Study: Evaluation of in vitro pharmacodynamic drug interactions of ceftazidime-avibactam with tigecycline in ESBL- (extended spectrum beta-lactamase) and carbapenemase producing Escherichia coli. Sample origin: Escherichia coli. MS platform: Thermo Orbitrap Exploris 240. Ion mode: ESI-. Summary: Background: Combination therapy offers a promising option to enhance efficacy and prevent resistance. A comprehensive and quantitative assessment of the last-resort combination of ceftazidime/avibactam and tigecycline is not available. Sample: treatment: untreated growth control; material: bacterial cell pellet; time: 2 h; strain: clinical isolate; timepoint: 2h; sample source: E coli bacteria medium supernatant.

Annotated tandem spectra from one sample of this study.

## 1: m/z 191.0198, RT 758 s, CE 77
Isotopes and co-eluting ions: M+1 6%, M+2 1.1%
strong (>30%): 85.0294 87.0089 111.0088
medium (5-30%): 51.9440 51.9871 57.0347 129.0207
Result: Fragments: 111.0088 C5H3O3-, 87.0089 C3H3O3-, 85.0294 C4H5O2-, 57.0347 C3H5O-. [M-H]-, C6H8O7, O=C(O)CC(O)(CC(=O)O)C(=O)O, Citric acid [level 2]. (Carboxylic acids and derivatives)

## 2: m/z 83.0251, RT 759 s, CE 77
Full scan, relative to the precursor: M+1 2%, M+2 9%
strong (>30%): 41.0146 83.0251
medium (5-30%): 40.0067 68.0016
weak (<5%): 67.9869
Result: C3H3N2O-; most likely C3H4N2O as [M-H]-. No structure assigned.
Candidates for C3H4N2O [M-H]-, with the chance of each: N-cyanoacetamide, CC(=O)NC#N (0.43) | other (0.57)

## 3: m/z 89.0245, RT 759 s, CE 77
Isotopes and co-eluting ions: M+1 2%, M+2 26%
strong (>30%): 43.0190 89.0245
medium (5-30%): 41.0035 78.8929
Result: Main product ions: 43.0190 C2H3O-, 41.0035 C2HO-. The ion is C3H5O3-. Likely class: Hydroxy acids and derivatives.

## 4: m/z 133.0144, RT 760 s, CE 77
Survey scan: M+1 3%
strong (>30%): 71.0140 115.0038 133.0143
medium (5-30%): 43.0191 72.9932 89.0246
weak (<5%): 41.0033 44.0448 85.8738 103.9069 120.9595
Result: Main product ions: 115.0038 C4H3O4-, 89.0246 C3H5O3-, 72.9932 C2HO3-, 71.0140 C3H3O2-, 43.0191 C2H3O-, 41.0033 C2HO-. [M-H]-, C4H6O5, O=C(O)CC(O)C(=O)O, Malic acid [level 2]. Compound class: Hydroxy acids and derivatives.

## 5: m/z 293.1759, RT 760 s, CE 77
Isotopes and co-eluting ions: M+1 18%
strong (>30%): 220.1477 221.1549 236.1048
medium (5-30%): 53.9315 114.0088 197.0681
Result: Formula only (level 4): ion C17H25O4-; adduct uncertain.
